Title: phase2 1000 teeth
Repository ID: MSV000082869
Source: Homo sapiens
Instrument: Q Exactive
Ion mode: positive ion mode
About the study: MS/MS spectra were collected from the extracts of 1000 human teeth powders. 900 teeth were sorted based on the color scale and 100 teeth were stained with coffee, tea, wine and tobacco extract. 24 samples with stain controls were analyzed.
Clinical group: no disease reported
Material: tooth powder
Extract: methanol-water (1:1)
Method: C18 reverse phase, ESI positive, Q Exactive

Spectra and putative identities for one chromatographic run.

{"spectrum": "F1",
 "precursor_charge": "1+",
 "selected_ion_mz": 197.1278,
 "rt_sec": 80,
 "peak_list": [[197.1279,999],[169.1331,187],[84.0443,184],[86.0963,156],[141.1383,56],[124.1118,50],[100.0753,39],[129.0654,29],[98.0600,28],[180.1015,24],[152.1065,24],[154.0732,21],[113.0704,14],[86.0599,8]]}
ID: Ion formula C10H17N2O2+; adduct and structure open. Confidence 1.00.
Peak formulas, by exact mass: 84.0443 C4H6NO+ | 86.0599 C4H8NO+ | 86.0963 C5H12N+ | 98.0600 C5H8NO+ (loss of C5H9NO) | 100.0753 C5H10NO+ (loss of C5H7NO) | 113.0704 C5H9N2O+ (loss of C5H8O) | 124.1118 C8H14N+ (loss of C2H3NO2) | 129.0654 C5H9N2O2+ (loss of C5H8) | 141.1383 C8H17N2+ (loss of C2O2) | 152.1065 C9H14NO+ (loss of CH3NO) | 154.0732 C7H10N2O2+• | 169.1331 C9H17N2O+ (loss of CO) | 180.1015 C10H14NO2+ (loss of NH3) | 197.1279 precursor

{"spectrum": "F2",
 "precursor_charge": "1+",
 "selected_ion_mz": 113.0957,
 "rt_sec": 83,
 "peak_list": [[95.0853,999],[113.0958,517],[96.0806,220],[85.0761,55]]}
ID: Ion C7H13O+, likely [M+H]+ of C7H12O; structure open. Class: Organooxygen compounds. Confidence 0.98.
Peak formulas, by exact mass: 95.0853 C7H11+ (loss of H2O) | 113.0958 precursor
Candidates for C7H12O [M+H]+, with the chance of each: 2-methylcyclohexanone, CC1CCCCC1=O 0.54 | 4-Heptenal, CCC=CCCC=O 0.05 | 5-Methyl-5-hexen-2-one, C=C(C)CCC(C)=O 0.05 | 5-Hepten-2-one, CC=CCCC(C)=O 0.05 | 4-methylcyclohexanone, CC1CCC(=O)CC1 0.04 | none of these 0.27

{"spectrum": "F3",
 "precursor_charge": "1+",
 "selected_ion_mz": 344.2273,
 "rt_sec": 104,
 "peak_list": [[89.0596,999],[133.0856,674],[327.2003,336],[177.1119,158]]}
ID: heptaethylene glycol, OCCOCCOCCOCCOCCOCCOCCO; C14H30O8, [M+NH4]+. No standard was run. Class: Organooxygen compounds. Confidence 0.96.
Peak formulas, by exact mass: 89.0596 C4H9O2+ from *CCOCCO | 133.0856 C6H13O3+ from *CCOCCOCCO | 177.1119 C8H17O4+ from *CCOCCOCCOCCO | 327.2003 C14H31O8+ (loss of NH3)
Candidates for C14H30O8 [M+NH4]+, with the chance of each: heptaethylene glycol, OCCOCCOCCOCCOCCOCCOCCO 0.96 | none of these 0.04

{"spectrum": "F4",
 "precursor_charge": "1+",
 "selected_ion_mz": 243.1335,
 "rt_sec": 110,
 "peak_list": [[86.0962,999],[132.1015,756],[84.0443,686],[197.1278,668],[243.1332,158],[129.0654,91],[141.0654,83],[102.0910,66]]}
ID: Ion C11H19N2O4+, likely [M+H]+ of C11H18N2O4; structure open. Class: Carboxylic acids and derivatives. Confidence 0.83.
Peak formulas, by exact mass: 84.0443 C4H6NO+ | 86.0962 C5H12N+ | 102.0910 C5H12NO+ | 129.0654 C5H9N2O2+ | 132.1015 C6H14NO2+ | 141.0654 C6H9N2O2+ | 197.1278 C10H17N2O2+ (loss of CH2O2) | 243.1332 precursor
Candidates for C11H18N2O4 [M+H]+, with the chance of each: 3-(5-butan-2-yl-3,6-dioxopiperazin-2-yl)propanoic acid, CCC(C)C1NC(=O)C(CCC(=O)O)NC1=O 0.07 | PyroglutamylIsoleucine, CCC(C)C(NC(=O)C1CCC(=O)N1)C(=O)O 0.06 | Pyroglutamylleucine, CC(C)CC(NC(=O)C1CCC(=O)N1)C(=O)O 0.05 | none of these 0.82

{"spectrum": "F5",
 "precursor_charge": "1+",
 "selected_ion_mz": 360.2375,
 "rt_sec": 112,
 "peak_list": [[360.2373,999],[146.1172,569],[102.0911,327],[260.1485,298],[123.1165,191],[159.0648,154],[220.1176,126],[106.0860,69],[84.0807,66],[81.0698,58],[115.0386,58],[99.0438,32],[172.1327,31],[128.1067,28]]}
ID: Ion C18H34NO6+, likely [M+H]+ of C18H33NO6; structure open. Class: Fatty Acyls. Confidence 0.99.
Peak formulas, by exact mass: 81.0698 C6H9+ | 84.0807 C5H10N+ | 99.0438 C5H7O2+ | 102.0911 C5H12NO+ | 106.0860 C4H12NO2+ | 115.0386 C5H7O3+ | 123.1165 C9H15+ | 128.1067 C7H14NO+ | 146.1172 C7H16NO2+ | 159.0648 C7H11O4+ | 172.1327 C9H18NO2+ | 220.1176 C9H18NO5+ | 260.1485 C12H22NO5+ | 360.2373 precursor
Candidates for C18H33NO6 [M+H]+, with the chance of each: COC(=O)CCC(=O)OCCOCCN1C(C)(C)CC(O)CC1(C)C (in silico) 0.13 | COC(=O)CCC(=O)OC1CC(C)(C)N(OCC(C)(C)O)C(C)(C)C1 0.07 | none of these 0.80

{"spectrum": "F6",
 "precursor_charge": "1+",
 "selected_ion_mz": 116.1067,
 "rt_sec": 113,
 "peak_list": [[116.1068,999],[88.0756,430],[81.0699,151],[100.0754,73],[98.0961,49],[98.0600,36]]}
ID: Ion formula C6H14NO+; adduct and structure open. Confidence 1.00.
Peak formulas, by exact mass: 81.0699 C6H9+ (loss of H2O + NH3) | 88.0756 C4H10NO+ (loss of C2H4) | 98.0961 C6H12N+ (loss of H2O) | 100.0754 C5H10NO+ (loss of CH4) | 116.1068 precursor

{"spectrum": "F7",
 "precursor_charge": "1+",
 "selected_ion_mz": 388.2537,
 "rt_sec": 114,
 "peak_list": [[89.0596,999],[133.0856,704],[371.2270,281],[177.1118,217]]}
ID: Octaethylene glycol, OCCOCCOCCOCCOCCOCCOCCOCCO; C16H34O9, [M+NH4]+. No standard was run. Class: Organooxygen compounds. Confidence 0.91.
Peak formulas, by exact mass: 89.0596 C4H9O2+ from *CCOCCO | 133.0856 C6H13O3+ from *CCOCCOCCO | 177.1118 C8H17O4+ from *CCOCCOCCOCCO | 371.2270 C16H35O9+ (loss of NH3)
Candidates for C16H34O9 [M+NH4]+, with the chance of each: Octaethylene glycol, OCCOCCOCCOCCOCCOCCOCCOCCO 0.91 | none of these 0.09

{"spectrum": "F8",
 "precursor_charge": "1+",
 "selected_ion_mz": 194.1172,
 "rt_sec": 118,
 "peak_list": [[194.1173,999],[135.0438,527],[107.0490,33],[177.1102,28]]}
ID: Ion formula C11H16NO2+; adduct and structure open. Confidence 0.99.
Peak formulas, by exact mass: 107.0490 C7H7O+ (loss of C4H9NO) | 135.0438 C8H7O2+ (loss of C3H9N) | 194.1173 precursor

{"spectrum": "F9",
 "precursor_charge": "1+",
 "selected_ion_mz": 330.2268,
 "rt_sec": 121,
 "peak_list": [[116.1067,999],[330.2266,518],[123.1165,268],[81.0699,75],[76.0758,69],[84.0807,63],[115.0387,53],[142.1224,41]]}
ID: Ion C17H32NO5+, likely [M+H]+ of C17H31NO5; structure open. Class: Fatty Acyls. Confidence 0.97.
Peak formulas, by exact mass: 76.0758 C3H10NO+ | 81.0699 C6H9+ | 84.0807 C5H10N+ | 115.0387 C5H7O3+ | 116.1067 C6H14NO+ | 123.1165 C9H15+ | 142.1224 C8H16NO+ | 330.2266 precursor
Candidates for C17H31NO5 [M+H]+, with the chance of each: COCCN1C(C)(C)CC(OC(=O)CCCC(=O)O)CC1(C)C (in silico) 0.09 | COCCN1C(C)(C)CC(OC(=O)CCC(=O)OC)CC1(C)C (in silico) 0.06 | none of these 0.85

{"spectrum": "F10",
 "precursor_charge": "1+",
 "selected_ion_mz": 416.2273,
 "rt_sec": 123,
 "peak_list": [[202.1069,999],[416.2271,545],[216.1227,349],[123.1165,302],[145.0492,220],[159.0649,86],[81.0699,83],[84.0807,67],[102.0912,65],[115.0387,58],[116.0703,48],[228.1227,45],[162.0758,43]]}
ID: Ion C20H34NO8+, likely [M+H]+ of C20H33NO8; structure open. Confidence 0.95.
Peak formulas, by exact mass: 81.0699 C6H9+ | 84.0807 C5H10N+ | 102.0912 C5H12NO+ | 115.0387 C5H7O3+ | 116.0703 C5H10NO2+ | 123.1165 C9H15+ | 145.0492 C6H9O4+ | 159.0649 C7H11O4+ | 162.0758 C6H12NO4+ | 202.1069 C9H16NO4+ | 216.1227 C10H18NO4+ | 228.1227 C11H18NO4+ | 416.2271 precursor
Candidates for C20H33NO8 [M+H]+, with the chance of each: COC(=O)CCC(=O)OC1CC(C)(C)N(CCOC(=O)CCC(=O)O)C(C)(C)C1 (in silico) 0.21 | none of these 0.79

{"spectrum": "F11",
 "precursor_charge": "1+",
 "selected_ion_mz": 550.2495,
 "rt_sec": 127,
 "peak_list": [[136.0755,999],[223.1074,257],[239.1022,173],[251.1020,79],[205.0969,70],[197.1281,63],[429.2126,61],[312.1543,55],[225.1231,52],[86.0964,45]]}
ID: Ion C25H36N5O9+, likely [M+H]+ of C25H35N5O9; structure open. Class: Polypeptides. Confidence 0.99.
Peak formulas, by exact mass: 86.0964 C5H12N+ | 136.0755 C8H10NO+ | 197.1281 C10H17N2O2+ | 205.0969 C11H13N2O2+ | 223.1074 C11H15N2O3+ | 225.1231 C11H17N2O3+ | 239.1022 C11H15N2O4+ | 251.1020 C12H15N2O4+ | 312.1543 C14H22N3O5+
Candidates for C25H35N5O9 [M+H]+, with the chance of each: CC(C)CC(NC(=O)C1CCC(=O)N1)C(=O)NC(CO)C(=O)NC(Cc1ccc(O)cc1)C(=O)NCC(=O)O (in silico) 0.12 | CCC(C)C(NC(=O)C1CCC(=O)N1)C(=O)NC(CO)C(=O)NC(Cc1ccc(O)cc1)C(=O)NCC(=O)O (in silico) 0.04 | none of these 0.84

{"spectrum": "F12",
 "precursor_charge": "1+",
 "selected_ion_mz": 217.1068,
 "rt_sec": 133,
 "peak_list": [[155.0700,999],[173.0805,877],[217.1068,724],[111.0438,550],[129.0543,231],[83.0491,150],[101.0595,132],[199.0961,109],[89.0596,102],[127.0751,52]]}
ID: Ion formula C10H17O5+; adduct and structure open. Confidence 0.99.
Peak formulas, by exact mass: 83.0491 C5H7O+ | 89.0596 C4H9O2+ | 101.0595 C5H9O2+ | 111.0438 C6H7O2+ | 127.0751 C7H11O2+ (loss of C3H6O3) | 129.0543 C6H9O3+ (loss of C4H8O2) | 155.0700 C8H11O3+ (loss of C2H6O2) | 173.0805 C8H13O4+ (loss of C2H4O) | 199.0961 C10H15O4+ (loss of H2O) | 217.1068 precursor

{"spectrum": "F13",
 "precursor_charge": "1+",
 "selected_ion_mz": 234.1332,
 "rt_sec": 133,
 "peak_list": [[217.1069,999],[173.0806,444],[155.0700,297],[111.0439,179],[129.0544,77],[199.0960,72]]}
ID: Ion formula C10H20NO5+; adduct and structure open. Confidence 1.00.
Peak formulas, by exact mass: 111.0439 C6H7O2+ | 129.0544 C6H9O3+ | 155.0700 C8H11O3+ (loss of C2H9NO2) | 173.0806 C8H13O4+ (loss of C2H7NO) | 199.0960 C10H15O4+ (loss of H2O + NH3) | 217.1069 C10H17O5+ (loss of NH3)

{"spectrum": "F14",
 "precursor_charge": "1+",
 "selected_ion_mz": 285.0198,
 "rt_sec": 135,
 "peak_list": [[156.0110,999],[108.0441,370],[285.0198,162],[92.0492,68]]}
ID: [M+H]+ of Sulfachloropyridazine (C10H9ClN4O2S); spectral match. Nc1ccc(S(=O)(=O)Nc2ccc(Cl)nn2)cc1. Compound class: Benzene and substituted derivatives.
Peak formulas, by exact mass: 92.0492 C6H6N+ from *c1ccc(N)cc1 | 108.0441 C6H6NO+ | 156.0110 C6H6NO2S+ from *S(=O)(=O)c1ccc(N)cc1 | 285.0198 precursor

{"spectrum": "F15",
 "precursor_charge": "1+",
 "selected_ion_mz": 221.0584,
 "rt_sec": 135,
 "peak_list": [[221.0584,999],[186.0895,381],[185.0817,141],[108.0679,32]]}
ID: Ion C10H10ClN4+, likely [M+H]+ of C10H9ClN4; structure open. Confidence 0.98.
Peak formulas, by exact mass: 185.0817 C10H9N4+ (loss of HCl) | 186.0895 C10H10N4+• | 221.0584 precursor
Candidates for C10H9ClN4 [M+H]+, with the chance of each: 4-N-(6-chloropyridazin-3-yl)benzene-1,4-diamine, Nc1ccc(Nc2ccc(Cl)nn2)cc1 0.23 | 4-N-(5-chloropyrimidin-2-yl)benzene-1,4-diamine, Nc1ccc(Nc2ncc(Cl)cn2)cc1 0.04 | Nc1ccc(Nc2nccc(Cl)n2)cc1 (in silico) 0.03 | none of these 0.70

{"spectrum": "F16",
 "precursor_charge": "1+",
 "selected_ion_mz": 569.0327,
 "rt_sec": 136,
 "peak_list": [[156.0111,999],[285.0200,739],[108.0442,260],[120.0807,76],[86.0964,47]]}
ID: Ion formula C20H19Cl2N8O4S2+; adduct and structure open. Class: Benzene and substituted derivatives. Confidence 1.00.
Peak formulas, by exact mass: 86.0964 C5H12N+ | 108.0442 C6H6NO+ | 120.0807 C8H10N+

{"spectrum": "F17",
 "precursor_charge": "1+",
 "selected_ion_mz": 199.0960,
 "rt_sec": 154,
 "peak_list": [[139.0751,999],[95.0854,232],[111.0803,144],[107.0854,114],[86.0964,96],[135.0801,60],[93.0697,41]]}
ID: Ion C10H15O4+, likely [M+H]+ of C10H14O4; structure open. Confidence 0.86.
Peak formulas, by exact mass: 93.0697 C7H9+ | 95.0854 C7H11+ | 107.0854 C8H11+ (loss of C2H4O4) | 111.0803 C7H11O+ (loss of C3H4O3) | 135.0801 C9H11O+ (loss of CH2O2 + H2O) | 139.0751 C8H11O2+ (loss of C2H4O2)

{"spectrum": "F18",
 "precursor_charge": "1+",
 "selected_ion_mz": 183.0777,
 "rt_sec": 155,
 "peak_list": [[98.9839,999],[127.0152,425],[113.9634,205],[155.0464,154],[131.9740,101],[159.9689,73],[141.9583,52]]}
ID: Triethyl phosphate, CCOP(=O)(OCC)OCC; C6H15O4P, [M+H]+. No standard was run. Class: Organic phosphoric acids and derivatives. Confidence 0.97.
Peak formulas, by exact mass: 98.9839 H4O4P+ (loss of C6H12) | 127.0152 C2H8O4P+ (loss of C4H8) | 155.0464 C4H12O4P+ (loss of C2H4)
Candidates for C6H15O4P [M+H]+, with the chance of each: Triethyl phosphate, CCOP(=O)(OCC)OCC 0.97 | none of these 0.03

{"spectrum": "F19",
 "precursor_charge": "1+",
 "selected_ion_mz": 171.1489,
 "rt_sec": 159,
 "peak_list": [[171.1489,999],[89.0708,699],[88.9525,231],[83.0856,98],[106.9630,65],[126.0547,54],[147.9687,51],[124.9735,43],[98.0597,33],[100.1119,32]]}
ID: Ion C9H19N2O+, likely [M+H]+ of C9H18N2O; structure open. Confidence 0.95.
Peak formulas, by exact mass: 83.0856 C6H11+ (loss of C3H8N2O) | 89.0708 C3H9N2O+ (loss of C6H10) | 98.0597 C5H8NO+ (loss of C4H11N) | 100.1119 C6H14N+ (loss of C3H5NO) | 171.1489 precursor
Candidates for C9H18N2O [M+H]+, with the chance of each: 2-amino-N-cyclohexylpropanamide, CC(N)C(=O)NC1CCCCC1 0.14 | 1-Cyclohexyl-3-ethylurea, CCNC(=O)NC1CCCCC1 0.06 | none of these 0.80

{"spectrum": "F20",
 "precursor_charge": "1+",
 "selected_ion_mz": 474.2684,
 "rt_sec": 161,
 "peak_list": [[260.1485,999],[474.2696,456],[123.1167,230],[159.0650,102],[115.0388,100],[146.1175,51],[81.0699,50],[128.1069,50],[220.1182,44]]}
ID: Ion formula C23H40NO9+; adduct and structure open. Class: Carboxylic acids and derivatives. Confidence 0.94.
Peak formulas, by exact mass: 81.0699 C6H9+ | 115.0388 C5H7O3+ | 123.1167 C9H15+ | 128.1069 C7H14NO+ | 146.1175 C7H16NO2+ | 159.0650 C7H11O4+ | 220.1182 C9H18NO5+ | 260.1485 C12H22NO5+ | 474.2696 precursor

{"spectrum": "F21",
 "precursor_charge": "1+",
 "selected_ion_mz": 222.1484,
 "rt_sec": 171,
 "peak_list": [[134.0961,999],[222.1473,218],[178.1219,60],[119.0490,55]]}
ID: Ion formula C13H20NO2+; adduct and structure open. Confidence 0.91.
Peak formulas, by exact mass: 119.0490 C8H7O+ | 134.0961 C9H12N+ (loss of C4H8O2) | 178.1219 C11H16NO+ (loss of C2H4O) | 222.1473 precursor

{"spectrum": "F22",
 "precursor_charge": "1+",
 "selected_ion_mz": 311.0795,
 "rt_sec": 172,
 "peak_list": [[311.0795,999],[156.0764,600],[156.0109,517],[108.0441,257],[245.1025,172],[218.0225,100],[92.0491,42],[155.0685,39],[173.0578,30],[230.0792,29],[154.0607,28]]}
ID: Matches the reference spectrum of Sulfadimethoxine. Formula C12H14N4O4S, ion [M+H]+, structure COc1cc(NS(=O)(=O)c2ccc(N)cc2)nc(OC)n1. No standard was run, so an isomer is possible. Belongs to Benzenoids / Benzene and substituted derivatives.
Peak formulas, by exact mass: 92.0491 C6H6N+ from *c1ccc(N)cc1 | 108.0441 C6H6NO+ | 154.0607 C6H8N3O2+ from *Nc1cc(OC)nc(OC)n1 | 156.0109 C6H6NO2S+ from *S(=O)(=O)c1ccc(N)cc1 | 156.0764 C6H10N3O2+ from *Nc1cc(OC)nc(OC)n1 | 218.0225 C6H8N3O4S+ from *S(=O)(=O)Nc1cc(OC)nc(OC)n1 | 245.1025 C12H13N4O2+ (loss of H2O2S) | 311.0795 precursor

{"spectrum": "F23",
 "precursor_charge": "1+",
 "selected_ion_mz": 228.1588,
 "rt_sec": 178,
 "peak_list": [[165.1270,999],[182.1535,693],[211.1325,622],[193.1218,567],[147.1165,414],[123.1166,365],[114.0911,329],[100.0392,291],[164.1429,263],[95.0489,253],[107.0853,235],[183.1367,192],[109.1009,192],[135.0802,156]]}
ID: Ion formula C12H22NO3+; adduct and structure open. Confidence 1.00.
Peak formulas, by exact mass: 95.0489 C6H7O+ | 100.0392 C4H6NO2+ | 107.0853 C8H11+ | 109.1009 C8H13+ | 114.0911 C6H12NO+ | 123.1166 C9H15+ | 135.0802 C9H11O+ (loss of C3H11NO2) | 147.1165 C11H15+ (loss of CH7NO3) | 164.1429 C11H18N+ (loss of CH2O2 + H2O) | 165.1270 C11H17O+ (loss of CH5NO2) | 182.1535 C11H20NO+ (loss of CH2O2) | 183.1367 C11H19O2+ (loss of CH3NO) | 193.1218 C12H17O2+ (loss of H2O + NH3) | 211.1325 C12H19O3+ (loss of NH3)

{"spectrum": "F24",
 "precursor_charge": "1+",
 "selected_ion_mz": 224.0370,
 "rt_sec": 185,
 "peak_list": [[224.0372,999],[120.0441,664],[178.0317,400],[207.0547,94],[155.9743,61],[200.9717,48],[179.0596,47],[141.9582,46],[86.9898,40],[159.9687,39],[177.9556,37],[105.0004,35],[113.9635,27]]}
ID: Dihydroaeruginoic acid, C10H9NO3S, [M+H]+, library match (level 2). SMILES O=C(O)C1CSC(c2ccccc2O)=N1. Compound class: Organic acids and derivatives / Carboxylic acids and derivatives.
Peak formulas, by exact mass: 86.9898 C3H3OS+ | 105.0004 C3H5O2S+ | 120.0441 C7H6NO+ | 178.0317 C9H8NOS+ (loss of CH2O2) | 224.0372 precursor

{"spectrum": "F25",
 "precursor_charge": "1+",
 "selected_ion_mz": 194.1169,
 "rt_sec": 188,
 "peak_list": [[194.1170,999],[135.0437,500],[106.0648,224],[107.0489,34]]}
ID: Ion C11H16NO2+, likely [M+H]+ of C11H15NO2; structure open. Confidence 0.90.
Peak formulas, by exact mass: 106.0648 C7H8N+ (loss of C4H8O2) | 107.0489 C7H7O+ (loss of C4H9NO) | 135.0437 C8H7O2+ (loss of C3H9N) | 194.1170 precursor
Candidates for C11H15NO2 [M+H]+, with the chance of each: 2-phenyl-2-(propylamino)acetic acid, CCCNC(C(=O)O)c1ccccc1 0.30 | none of these 0.70

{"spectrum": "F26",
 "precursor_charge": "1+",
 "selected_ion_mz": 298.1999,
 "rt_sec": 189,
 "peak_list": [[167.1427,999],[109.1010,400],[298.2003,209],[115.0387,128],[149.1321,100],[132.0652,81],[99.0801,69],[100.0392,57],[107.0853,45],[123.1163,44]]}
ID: Ion formula probably C16H28NO4+. Confidence 0.85.
Peak formulas, by exact mass: 99.0801 C6H11O+ | 100.0392 C4H6NO2+ | 107.0853 C8H11+ | 109.1010 C8H13+ | 115.0387 C5H7O3+ | 123.1163 C9H15+ | 132.0652 C5H10NO3+ | 149.1321 C11H17+ | 167.1427 C11H19O+ | 298.2003 precursor

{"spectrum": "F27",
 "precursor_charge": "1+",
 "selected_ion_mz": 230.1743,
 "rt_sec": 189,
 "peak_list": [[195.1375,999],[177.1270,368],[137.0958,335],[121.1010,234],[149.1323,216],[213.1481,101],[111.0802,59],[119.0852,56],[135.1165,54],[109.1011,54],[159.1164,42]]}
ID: Ion C12H24NO3+, likely [M+NH4]+ of C12H20O3; structure open. Class: Lactones. Confidence 0.97.
Peak formulas, by exact mass: 109.1011 C8H13+ | 111.0802 C7H11O+ | 119.0852 C9H11+ | 121.1010 C9H13+ | 135.1165 C10H15+ (loss of C2H9NO3) | 137.0958 C9H13O+ (loss of C3H11NO2) | 149.1323 C11H17+ (loss of CH7NO3) | 159.1164 C12H15+ (loss of H9NO3) | 177.1270 C12H17O+ (loss of 2 H2O + NH3) | 195.1375 C12H19O2+ (loss of H2O + NH3) | 213.1481 C12H21O3+ (loss of NH3)

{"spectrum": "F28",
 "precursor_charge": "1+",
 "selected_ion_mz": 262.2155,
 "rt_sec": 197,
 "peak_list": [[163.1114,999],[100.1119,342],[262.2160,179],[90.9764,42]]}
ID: Ion C17H28NO+, likely [M+H]+ of C17H27NO; structure open. Confidence 0.99.
Peak formulas, by exact mass: 100.1119 C6H14N+ | 163.1114 C11H15O+ (loss of C6H13N) | 262.2160 precursor
Candidates for C17H27NO [M+H]+, with the chance of each: 4-tert-butyl-2-[(cyclohexylamino)methyl]phenol, CC(C)(C)c1ccc(O)c(CNC2CCCCC2)c1 0.39 | Cc1cc(CNC2CCCCC2)c(O)c(C(C)C)c1 (in silico) 0.04 | none of these 0.57

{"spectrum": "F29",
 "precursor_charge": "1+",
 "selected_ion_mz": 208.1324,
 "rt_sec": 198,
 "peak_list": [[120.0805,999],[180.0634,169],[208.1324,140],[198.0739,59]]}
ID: Ion formula C12H18NO2+; adduct and structure open. Confidence 0.99.
Peak formulas, by exact mass: 120.0805 C8H10N+ (loss of C4H8O2) | 208.1324 precursor

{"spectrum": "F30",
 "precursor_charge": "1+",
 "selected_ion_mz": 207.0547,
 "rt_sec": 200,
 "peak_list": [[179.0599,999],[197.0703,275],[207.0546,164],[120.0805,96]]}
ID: phenazine-1-carboxylic acid, O=C(O)c1cccc2nc3ccccc3nc12; C13H8N2O2, [M+H-H2O]+. No standard was run. Confidence 0.94.
Peak formulas, by exact mass: 179.0599 C12H7N2+ (loss of CO) | 207.0546 precursor
Candidates for C13H8N2O2 [M+H-H2O]+, with the chance of each: phenazine-1-carboxylic acid, O=C(O)c1cccc2nc3ccccc3nc12 0.94 | none of these 0.06
